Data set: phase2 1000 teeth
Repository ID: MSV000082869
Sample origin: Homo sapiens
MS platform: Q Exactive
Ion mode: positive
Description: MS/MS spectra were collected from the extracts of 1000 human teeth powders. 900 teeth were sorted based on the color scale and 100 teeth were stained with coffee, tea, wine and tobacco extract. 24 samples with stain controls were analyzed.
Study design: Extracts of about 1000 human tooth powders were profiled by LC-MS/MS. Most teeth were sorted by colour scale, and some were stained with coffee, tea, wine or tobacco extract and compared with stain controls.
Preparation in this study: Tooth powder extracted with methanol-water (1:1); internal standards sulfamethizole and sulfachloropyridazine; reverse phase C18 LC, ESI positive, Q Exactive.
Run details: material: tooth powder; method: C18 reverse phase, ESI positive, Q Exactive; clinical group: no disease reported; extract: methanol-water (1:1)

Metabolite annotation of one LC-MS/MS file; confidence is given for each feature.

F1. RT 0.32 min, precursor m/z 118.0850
76.0389 (14)
76.0752 (773) (C3H10NO+)
82.0645 (26)
83.0485 (55) (C5H7O+)
83.0596 (10)
85.0390 (33)
86.0360 (19)
86.0423 (96)
87.0433 (19)
100.0384 (21)
100.0748 (199) (C5H10NO+)
100.1111 (28)
101.0588 (419) (C5H9O2+)
118.0849 (999) (precursor)
The ion is C5H12NO2+. (p = 1.00)

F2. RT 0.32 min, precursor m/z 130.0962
84.0437 (55) (C4H6NO+)
84.0801 (148)
85.0470 (15)
85.0755 (10)
85.0834 (39)
88.0750 (31)
112.0859 (999) (C5H10N3+)
113.0697 (23)
130.0959 (480) (precursor)
The ion is C5H12N3O+. (p = 1.00).
Structure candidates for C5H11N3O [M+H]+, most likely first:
- 0.25 4-guanidinobutanal, N=C(N)NCCCC=O
- 0.09 2-hydroxypyrrolidine-1-carboximidamide, N=C(N)N1CCCC1O
- 0.04 CN1C(N)=NCCC1O (in silico)
- 0.04 2-(4,5-dihydro-1H-imidazol-2-ylamino)ethanol, OCCNC1=NCCN1
- 0.04 2-(2-amino-4,5-dihydroimidazol-1-yl)ethanol, NC1=NCCN1CCO
- 0.54 something else

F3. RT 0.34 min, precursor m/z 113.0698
79.0537 (31)
81.0441 (35) (C4H5N2+)
81.0567 (8)
82.0645 (23)
83.0596 (12) (C4H7N2+)
84.0437 (5)
84.0800 (16)
85.0753 (190) (C4H9N2+)
86.0593 (18) (C4H8NO+)
95.0595 (240) (C5H7N2+)
96.0435 (119) (C5H6NO+)
96.0628 (38)
96.0799 (222)
113.0699 (999) (precursor)
The ion is C5H9N2O+. (p = 1.00)

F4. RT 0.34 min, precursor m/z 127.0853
81.0441 (49) (C4H5N2+)
82.0645 (420) (C5H8N+)
84.0801 (26) (C5H10N+)
85.0753 (87) (C4H9N2+)
96.0435 (17)
98.0956 (15)
99.0544 (16)
99.0908 (121) (C5H11N2+)
100.0748 (97) (C5H10NO+)
109.0751 (497) (C6H9N2+)
110.0591 (102) (C6H8NO+)
110.0704 (40)
114.0539 (38)
127.0854 (999) (precursor)
The ion is C6H11N2O+. (p = 0.99)

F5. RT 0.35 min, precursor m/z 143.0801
84.0437 (313) (C4H6NO+)
84.0801 (373) (C5H10N+)
86.0593 (89) (C4H8NO+)
97.0751 (95) (C5H9N2+)
98.0591 (119) (C5H8NO+)
98.0955 (176)
100.0747 (51) (C5H10NO+)
112.0746 (61)
113.0698 (999) (C5H9N2O+)
115.0855 (58) (C5H11N2O+)
125.0697 (191) (C6H9N2O+)
126.0538 (79) (C6H8NO2+)
126.0901 (486)
143.0802 (430) (precursor)
The ion is C6H11N2O2+. (p = 1.00)

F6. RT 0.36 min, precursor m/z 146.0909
84.0802 (299)
86.0594 (521) (C4H8NO+)
87.0434 (583) (C4H7O2+)
100.0749 (52)
104.0697 (192) (C4H10NO2+)
111.0543 (68) (C5H7N2O+)
114.0652 (93) (C4H8N3O+)
128.0694 (106)
128.0805 (168) (C5H10N3O+)
128.1058 (213)
129.0645 (80) (C5H9N2O2+)
129.1008 (59)
129.1093 (48)
146.0909 (999) (precursor)
Likely formula C5H11N3O2 ([M+H]+, ion C5H12N3O2+). (p = 0.97).
Structure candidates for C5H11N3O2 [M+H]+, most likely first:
- 0.49 4-guanidinobutanoic acid, NC(N)=NCCCC(=O)O
- 0.08 4-(hydrazinylmethylideneamino)butanoic acid, NN=CNCCCC(=O)O
- 0.43 something else

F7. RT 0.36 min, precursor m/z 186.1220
84.0437 (121) (C4H6NO+)
84.0801 (253) (C5H10N+)
97.0276 (125) (C5H5O2+)
115.0856 (999) (C5H11N2O+)
126.0538 (181) (C6H8NO2+)
126.0650 (192) (C5H8N3O+)
127.0854 (115) (C6H11N2O+)
128.0694 (141) (C6H10NO2+)
129.1010 (791) (C6H13N2O+)
138.0537 (108)
141.1009 (439) (C7H13N2O+)
154.0958 (96) (C7H12N3O+)
169.0956 (495) (C8H13N2O2+)
186.1222 (516) (precursor)
The ion is C8H16N3O2+. (p = 0.97)

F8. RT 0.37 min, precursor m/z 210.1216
84.0802 (26) (C5H10N+)
113.0699 (95) (C5H9N2O+)
115.0855 (77) (C5H11N2O+)
125.0698 (25) (C6H9N2O+)
139.0853 (39) (C7H11N2O+)
151.0853 (38) (C8H11N2O+)
164.1168 (48) (C9H14N3+)
165.0645 (26) (C8H9N2O2+)
165.1006 (172) (C9H13N2O+)
182.1271 (67) (C9H16N3O+)
192.1115 (143) (C10H14N3O+)
193.0954 (291) (C10H13N2O2+)
193.1308 (28)
210.1214 (999) (precursor)
The ion is C10H16N3O2+. (p = 0.97)
